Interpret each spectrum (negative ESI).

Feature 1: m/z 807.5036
807.5042=1.00 = precursor
253.2173=0.23 = C16H29O2-
255.2329=0.23 = C16H31O2-
241.0118=0.12 = C6H10O8P-
78.9589=0.09 = O3P-
152.9958=0.06 = C3H6O5P-
391.2253=0.03 = C19H36O6P-
223.0013=0.03 = C6H8O7P-
96.9696=0.03 = H2O4P-
ID: Fragments are those of a phosphatidylinositol. Mass fits PI 16:0_16:1, C41H77O13P, as [M-H]-. Chain lengths come from the fragments; sn-positions and double-bond positions are open.

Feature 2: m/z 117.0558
117.0559=1.00 = precursor
71.0500=0.75 = C4H7O-
73.0293=0.67 = C3H5O2-
99.9259=0.35
ID: Composition C5H9O3-; not identified further. Estimated probability 0.99.

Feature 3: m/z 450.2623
253.2173=1.00 = C16H29O2-
450.2628=0.99 = precursor
196.0379=0.09 = C5H11NO5P-
78.9587=0.04 = O3P-
140.0117=0.03
ID: Level 3: LPE 16:1 | C21H42NO7P | [M-H]-. Double-bond position and branching are not determined.

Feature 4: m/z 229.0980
229.0981=1.00 = precursor
185.1084=0.71 = C12H13N2-
92.0505=0.60 = C6H6N-
100.0403=0.48 = C4H6NO2-
116.0505=0.45 = C8H6N-
183.0927=0.23 = C12H11N2-
142.0663=0.22 = C10H8N-
ID: [M-H]- of Tetrahydroharman-3-carboxylic acid (C13H14N2O2); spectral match. CC1NC(C(=O)O)Cc2c1[nH]c1ccccc21. Class: Alkaloids and derivatives / Harmala alkaloids.

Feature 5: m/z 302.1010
242.0802=1.00 = C7H17NO6P-
168.0432=0.12 = C4H11NO4P-
78.9589=0.07 = O3P-
152.9959=0.04 = C3H6O5P-
302.1009=0.03 = precursor
ID: Composition C9H21NO8P-; not identified further. Class: Organic phosphoric acids and derivatives. Estimated probability 1.00.
Possible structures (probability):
  Glycero-3-phosphocholine, C[N+](C)(C)CCOP(=O)([O-])OCC(O)CO as [M+HCOO]- 28%
  CN(C)CCOP(=O)(O)OCC(O)CO as [M+CH3COO]- 9%
  beta-glycerylphosphocholine, C[N+](C)(C)CCOP(=O)([O-])OC(CO)CO as [M+HCOO]- 5%
  none of these 58%

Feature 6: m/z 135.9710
135.9712=1.00 = precursor
80.9650=0.13 = HO3S-
105.9605=0.04 = CNO3S-
ID: Likely formula C2H3NO4S ([M-H]-, ion C2H2NO4S-). Estimated probability 0.97.
Possible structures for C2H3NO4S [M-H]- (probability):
  isocyanatomethanesulfonic acid, O=C=NCS(=O)(=O)O 19%
  O=C1COS(=O)(=O)N1 (in silico) 5%
  none of these 76%

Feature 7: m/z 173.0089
133.0141=1.00
111.0088=0.47 = C5H3O3-
173.0089=0.43 = precursor
129.0192=0.23 = C5H5O4-
111.0199=0.18
155.0099=0.13
130.0873=0.11
85.0293=0.08 = C4H5O2-
115.0037=0.06 = C4H3O4-
89.0242=0.05 = C3H5O3-
ID: Best ion formula, uncertain: C6H5O6-. Estimated probability 0.81.

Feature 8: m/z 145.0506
145.0507=1.00 = precursor
127.0401=0.62 = C6H7O3-
57.0341=0.56 = C3H5O-
101.0608=0.52 = C5H9O2-
83.0500=0.35 = C5H7O-
71.0135=0.28
71.0499=0.23
99.0452=0.21 = C5H7O2-
59.0134=0.14 = C2H3O2-
85.0293=0.13 = C4H5O2-
ID: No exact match. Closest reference: 3-Hydroxyglutaric acid, O=C(O)CC(O)CC(=O)O ([M-H]- 147.0299), shifted by -1.9793 (+CH2 -O). So [M-H]- of C6H10O4. Treat the relationship as a lead only.

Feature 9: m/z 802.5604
281.2484=1.00 = C18H33O2-
742.5395=0.80 = C41H77NO8P-
802.5599=0.73 = precursor
253.2172=0.51 = C16H29O2-
78.9588=0.04 = O3P-
478.2931=0.03
168.0430=0.03
ID: Fragments are those of a phosphatidylcholine. Mass fits PC 16:1_18:1, C42H80NO8P, as [M+HCOO]-.

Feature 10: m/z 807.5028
807.5035=1.00 = precursor
253.2172=0.23 = C16H29O2-
255.2329=0.22 = C16H31O2-
241.0117=0.12 = C6H10O8P-
78.9588=0.09 = O3P-
152.9958=0.06 = C3H6O5P-
391.2257=0.03 = C19H36O6P-
ID: phosphatidylinositol; PI 16:0_16:1; C41H77O13P; [M-H]-. Double-bond positions are not determined.

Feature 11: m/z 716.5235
281.2486=1.00 = C18H33O2-
716.5239=0.87 = precursor
255.2330=0.35 = C16H31O2-
452.2778=0.04 = C21H43NO7P-
140.0119=0.04
ID: Fragments are those of a phosphatidylethanolamine. Mass fits PE 16:0_18:1, C39H76NO8P, as [M-H]-. Chain lengths come from the fragments; sn-positions and double-bond positions are open.

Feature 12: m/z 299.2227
185.1186=1.00 = C10H17O3-
281.2124=0.94 = C17H29O3-
171.1030=0.91 = C9H15O3-
127.1130=0.13 = C8H15O-
ID: Likely formula C17H32O4 ([M-H]-, ion C17H31O4-). Estimated probability 0.98.
Possible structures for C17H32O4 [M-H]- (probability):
  CCCCCCC1OC1C(O)CCCCCCCC(=O)O (in silico) 10%
  none of these 90%

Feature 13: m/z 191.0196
111.0086=1.00 = C5H3O3-
87.0085=0.37 = C3H3O3-
85.0293=0.25 = C4H5O2-
191.0195=0.20 = precursor
129.0191=0.08 = C5H5O4-
57.0341=0.03 = C3H5O-
173.0087=0.03 = C6H5O6-
ID: Neutral formula C6H8O7 ([M-H]-); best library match Citric acid, SMILES O=C(O)CC(O)(CC(=O)O)C(=O)O. Regioisomers cannot be ruled out by MS2. Belongs to Organic acids and derivatives > Carboxylic acids and derivatives.

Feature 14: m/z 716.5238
716.5239=1.00 = precursor
281.2483=0.96 = C18H33O2-
255.2327=0.48 = C16H31O2-
253.2171=0.48 = C16H29O2-
78.9588=0.05 = O3P-
140.0116=0.04
452.2786=0.03
ID: phosphatidylethanolamine; PE 16:0_18:1; C39H76NO8P; [M-H]-. Chain lengths come from the fragments; sn-positions and double-bond positions are open.

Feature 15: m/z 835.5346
835.5353=1.00 = precursor
281.2484=0.26 = C18H33O2-
255.2329=0.25 = C16H31O2-
241.0119=0.20 = C6H10O8P-
78.9589=0.14 = O3P-
283.2640=0.11 = C18H35O2-
253.2173=0.11 = C16H29O2-
152.9958=0.09 = C3H6O5P-
223.0014=0.04 = C6H8O7P-
96.9696=0.04 = H2O4P-
ID: Lipid: PI 34:1 (C43H81O13P, [M-H]-). Only the total of carbons and double bonds is known.

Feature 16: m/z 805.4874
805.4875=1.00 = precursor
253.2171=0.30 = C16H29O2-
241.0116=0.08 = C6H10O8P-
152.9957=0.04 = C3H6O5P-
223.0011=0.02 = C6H8O7P-
551.2623=0.02 = C25H44O11P-
389.2090=0.02 = C19H34O6P-
745.5541=0.02
297.0379=0.01
ID: [M-H]- of PI 16:1_16:1, C41H75O13P (rule-based lipid annotation). Double-bond positions are not determined.

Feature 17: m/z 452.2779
452.2782=1.00 = precursor
255.2329=0.91 = C16H31O2-
196.0379=0.08 = C5H11NO5P-
78.9589=0.04 = O3P-
140.0118=0.03
ID: LPE 16:0, C21H44NO7P, [M-H]-; lysophosphatidylethanolamine by its class-specific fragments. Branching and the place of the chain on the backbone are not determined.

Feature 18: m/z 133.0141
115.0037=1.00 = C4H3O4-
71.0135=0.82 = C3H3O2-
72.9928=0.47 = C2HO3-
87.0086=0.35 = C3H3O3-
133.0143=0.33 = precursor
ID: Composition C4H5O5-; not identified further. Estimated probability 1.00.

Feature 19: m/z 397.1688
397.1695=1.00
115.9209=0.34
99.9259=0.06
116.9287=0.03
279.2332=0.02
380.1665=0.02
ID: Not annotated.

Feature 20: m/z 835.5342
835.5349=1.00 = precursor
281.2484=0.14 = C18H33O2-
255.2329=0.14 = C16H31O2-
241.0117=0.11 = C6H10O8P-
78.9588=0.08 = O3P-
283.2640=0.06 = C18H35O2-
253.2171=0.06 = C16H29O2-
152.9957=0.05 = C3H6O5P-
223.0010=0.02 = C6H8O7P-
102.9568=0.02
ID: Fragments are those of a phosphatidylinositol. Mass fits PI 34:1, C43H81O13P, as [M-H]-. Sum composition; the individual chains are not resolved.

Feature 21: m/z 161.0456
99.0453=1.00 = C5H7O2-
57.0341=0.66 = C3H5O-
101.0245=0.34 = C4H5O3-
161.0457=0.33 = precursor
59.0134=0.16 = C2H3O2-
ID: Composition C6H9O5-; not identified further. Class: Fatty Acyls. Estimated probability 1.00.

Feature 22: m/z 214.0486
214.0490=1.00 = precursor
140.0120=0.75 = C2H7NO4P-
78.9590=0.34 = O3P-
152.9960=0.23 = C3H6O5P-
ID: Composition C5H13NO6P-; not identified further. Class: Glycerophospholipids. Estimated probability 1.00.

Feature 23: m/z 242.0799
242.0803=1.00 = precursor
168.0434=0.40 = C4H11NO4P-
78.9590=0.35 = O3P-
152.9960=0.14 = C3H6O5P-
171.0066=0.03 = C3H8O6P-
ID: Composition C7H17NO6P-; not identified further. Estimated probability 1.00.

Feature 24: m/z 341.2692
227.2016=1.00 = C14H27O2-
131.0713=0.82 = C6H11O3-
341.2685=0.31 = precursor
113.0608=0.24 = C6H9O2-
320.9768=0.07
ID: Composition C20H37O4-; not identified further. Class: Fatty Acyls. Estimated probability 0.96.

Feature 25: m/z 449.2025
83.0500=1.00 = C5H7O-
449.2028=0.97 = precursor
233.1027=0.53 = C10H17O6-
81.0342=0.11 = C5H5O-
127.0397=0.10 = C6H7O3-
ID: Likely formula C20H34O11 ([M-H]-, ion C20H33O11-). Class: Carboxylic acids and derivatives. Estimated probability 0.91.
Possible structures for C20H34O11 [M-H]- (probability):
  O=C(O)CCCCC(=O)OCCOCCOC(=O)CCCCC(=O)OCCOCCO (in silico) 16%
  O=C(O)CCCCC(=O)OCCOCCOCCOCCOC(=O)CCCCC(=O)O 3%
  none of these 81%

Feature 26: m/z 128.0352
111.0087=1.00 = C5H3O3-
128.0352=0.67 = precursor
115.0036=0.35
112.0120=0.06
ID: Composition C5H6NO3-; not identified further. Class: Carboxylic acids and derivatives. Estimated probability 0.98.

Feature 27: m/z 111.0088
111.0091=1.00 = precursor
67.0186=0.34 = C4H3O-
83.0137=0.05 = C4H3O2-
ID: Likely formula C5H4O3 ([M-H]-, ion C5H3O3-). Estimated probability 0.97.
Possible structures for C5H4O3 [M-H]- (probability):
  3-Furoic acid, O=C(O)c1ccoc1 14%
  Itaconic anhydride, C=C1CC(=O)OC1=O 9%
  5-oxo-2H-furan-3-carbaldehyde, O=CC1=CC(=O)OC1 8%
  2-Furoic acid, O=C(O)c1ccco1 4%
  none of these 65%

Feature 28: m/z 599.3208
599.3210=1.00 = precursor
283.2643=0.36 = C18H35O2-
152.9958=0.20 = C3H6O5P-
241.0118=0.14 = C6H10O8P-
78.9589=0.06 = O3P-
315.0484=0.04 = C9H16O10P-
ID: Level 3: LPI 18:0 | C27H53O12P | [M-H]-. Branching and the place of the chain on the backbone are not determined.

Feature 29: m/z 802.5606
281.2485=1.00 = C18H33O2-
742.5396=0.83 = C41H77NO8P-
802.5609=0.74 = precursor
253.2173=0.52 = C16H29O2-
ID: Likely formula C42H80NO8P ([M+HCOO]-, ion C43H81NO10P-). Class: Glycerophospholipids. Estimated probability 0.97.

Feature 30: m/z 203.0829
203.0830=1.00 = precursor
116.0507=0.66 = C8H6N-
72.0088=0.22 = C2H2NO2-
142.0663=0.20 = C10H8N-
159.0929=0.20 = C10H11N2-
74.0245=0.19 = C2H4NO2- glycinate
ID: C11H12N2O2, seen as [M-H]-. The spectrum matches Tryptophan, NC(Cc1c[nH]c2ccccc12)C(=O)O (MSI level 2). Class: Indoles and derivatives.

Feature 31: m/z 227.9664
78.9186=1.00 = Br-
227.9666=0.35 = precursor
183.9767=0.06 = C7H7BrN-
130.0873=0.03
ID: Likely formula C8H8BrNO2 ([M-H]-, ion C8H7BrNO2-). Estimated probability 0.99.
